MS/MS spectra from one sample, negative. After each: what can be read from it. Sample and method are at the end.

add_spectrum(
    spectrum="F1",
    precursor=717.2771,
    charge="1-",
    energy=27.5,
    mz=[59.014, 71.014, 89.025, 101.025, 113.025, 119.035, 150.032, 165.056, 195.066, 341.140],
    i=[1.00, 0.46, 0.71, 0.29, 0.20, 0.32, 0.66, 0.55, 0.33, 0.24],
    assignment=["C2H3O2-", "C3H3O2-", "C3H5O3-", "C4H5O3-", "C5H5O3-", "C4H7O4-", "C8H6O3-•", "C9H9O3-", "C10H11O4-", "C20H21O5-"]
)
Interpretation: C36H45O15-; most likely C36H46O15 as [M-H]-. No structure assigned.

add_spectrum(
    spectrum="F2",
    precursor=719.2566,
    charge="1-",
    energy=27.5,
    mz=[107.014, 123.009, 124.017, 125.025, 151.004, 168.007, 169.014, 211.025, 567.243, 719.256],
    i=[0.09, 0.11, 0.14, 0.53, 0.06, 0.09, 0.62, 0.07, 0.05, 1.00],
    assignment=["", "", "C6H4O3-•", "C6H5O3-", "", "C7H4O5-•", "C7H5O5-", "C9H7O6-", "C28H39O12-", "precursor"]
)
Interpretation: C35H43O16-; most likely C35H44O16 as [M-H]-. No structure assigned.

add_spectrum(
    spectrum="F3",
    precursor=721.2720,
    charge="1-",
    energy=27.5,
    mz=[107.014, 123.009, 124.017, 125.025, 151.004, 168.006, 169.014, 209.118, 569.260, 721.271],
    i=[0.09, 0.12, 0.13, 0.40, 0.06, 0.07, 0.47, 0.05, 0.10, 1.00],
    assignment=["", "", "C6H4O3-•", "C6H5O3-", "", "C7H4O5-•", "C7H5O5-", "C12H17O3-", "C28H41O12-", "precursor"]
)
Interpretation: C35H45O16-; most likely C35H46O16 as [M-H]-. No structure assigned.

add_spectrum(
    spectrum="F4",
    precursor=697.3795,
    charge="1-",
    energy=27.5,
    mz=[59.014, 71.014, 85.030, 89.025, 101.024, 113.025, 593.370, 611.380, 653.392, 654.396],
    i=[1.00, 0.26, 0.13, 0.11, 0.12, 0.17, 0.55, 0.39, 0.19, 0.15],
    assignment=["C2H3O2-", "C3H3O2-", "C4H5O2-", "C3H5O3-", "C4H5O3-", "C5H5O3-", "C33H53O9-", "C33H55O10-", "C35H57O11-", ""]
)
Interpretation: C36H57O13-; most likely C36H58O13 as [M-H]-. No structure assigned.

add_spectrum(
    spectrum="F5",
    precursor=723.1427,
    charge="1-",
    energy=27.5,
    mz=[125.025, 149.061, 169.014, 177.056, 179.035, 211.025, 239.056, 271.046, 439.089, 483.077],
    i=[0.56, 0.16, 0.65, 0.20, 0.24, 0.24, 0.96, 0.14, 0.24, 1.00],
    assignment=["C6H5O3-", "C9H9O2-", "C7H5O5-", "C10H9O3-", "C9H7O4-", "C9H7O6-", "C11H11O6-", "C11H11O8-", "C19H19O12-", "C20H19O14-"]
)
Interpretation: Ion formula C31H31O20-; adduct and structure open.

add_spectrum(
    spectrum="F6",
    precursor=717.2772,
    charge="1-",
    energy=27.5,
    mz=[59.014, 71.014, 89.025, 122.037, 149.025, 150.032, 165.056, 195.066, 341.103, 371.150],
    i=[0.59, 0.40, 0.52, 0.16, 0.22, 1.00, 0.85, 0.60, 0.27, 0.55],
    assignment=["C2H3O2-", "C3H3O2-", "C3H5O3-", "C7H6O2-•", "C8H5O3-", "C8H6O3-•", "C9H9O3-", "C10H11O4-", "C19H17O6-", "C21H23O6-"]
)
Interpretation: C36H45O15-; most likely C36H46O15 as [M-H]-. No structure assigned.

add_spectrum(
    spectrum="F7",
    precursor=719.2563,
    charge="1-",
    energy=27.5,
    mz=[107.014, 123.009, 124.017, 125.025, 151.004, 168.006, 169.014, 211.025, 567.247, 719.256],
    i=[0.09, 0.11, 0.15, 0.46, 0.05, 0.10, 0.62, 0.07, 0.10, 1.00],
    assignment=["", "", "C6H4O3-•", "C6H5O3-", "", "C7H4O5-•", "C7H5O5-", "C9H7O6-", "C28H39O12-", "precursor"]
)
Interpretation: C35H43O16-; most likely C35H44O16 as [M-H]-. No structure assigned.

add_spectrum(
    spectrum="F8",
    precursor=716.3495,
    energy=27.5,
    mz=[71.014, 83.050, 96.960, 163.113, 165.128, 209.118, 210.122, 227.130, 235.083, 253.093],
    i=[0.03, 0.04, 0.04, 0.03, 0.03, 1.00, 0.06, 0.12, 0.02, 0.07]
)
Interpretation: Unknown.

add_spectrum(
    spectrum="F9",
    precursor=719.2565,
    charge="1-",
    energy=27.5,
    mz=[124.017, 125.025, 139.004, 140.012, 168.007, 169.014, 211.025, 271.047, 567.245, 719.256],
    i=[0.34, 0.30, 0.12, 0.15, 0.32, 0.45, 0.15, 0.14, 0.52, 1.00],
    assignment=["C6H4O3-•", "C6H5O3-", "", "C6H4O4-•", "C7H4O5-•", "C7H5O5-", "C9H7O6-", "C11H11O8-", "C28H39O12-", "precursor"]
)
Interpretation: Ion formula C35H43O16-; adduct and structure open.

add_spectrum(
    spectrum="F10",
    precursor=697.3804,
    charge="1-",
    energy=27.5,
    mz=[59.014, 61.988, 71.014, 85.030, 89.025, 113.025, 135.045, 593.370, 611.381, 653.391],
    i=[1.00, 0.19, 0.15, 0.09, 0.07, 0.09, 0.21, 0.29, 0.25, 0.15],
    assignment=["C2H3O2-", "", "C3H3O2-", "C4H5O2-", "C3H5O3-", "C5H5O3-", "C8H7O2-", "C33H53O9-", "C33H55O10-", "C35H57O11-"]
)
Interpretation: Ion formula C36H57O13-; adduct and structure open.

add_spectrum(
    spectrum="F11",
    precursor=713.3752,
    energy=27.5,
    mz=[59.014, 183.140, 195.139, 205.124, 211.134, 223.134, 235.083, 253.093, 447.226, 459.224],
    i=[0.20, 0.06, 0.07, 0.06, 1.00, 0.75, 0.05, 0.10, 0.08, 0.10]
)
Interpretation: Unassigned.

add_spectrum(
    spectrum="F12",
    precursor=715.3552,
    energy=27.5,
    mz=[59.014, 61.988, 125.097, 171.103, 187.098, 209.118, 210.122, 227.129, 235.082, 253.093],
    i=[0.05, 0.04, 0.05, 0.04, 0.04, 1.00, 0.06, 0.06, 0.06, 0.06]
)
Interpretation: No confident match or formula.

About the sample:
Organism listed for the study: Stachyurus yunnanensis
Mass spectrometer: Q Exactive
Dataset: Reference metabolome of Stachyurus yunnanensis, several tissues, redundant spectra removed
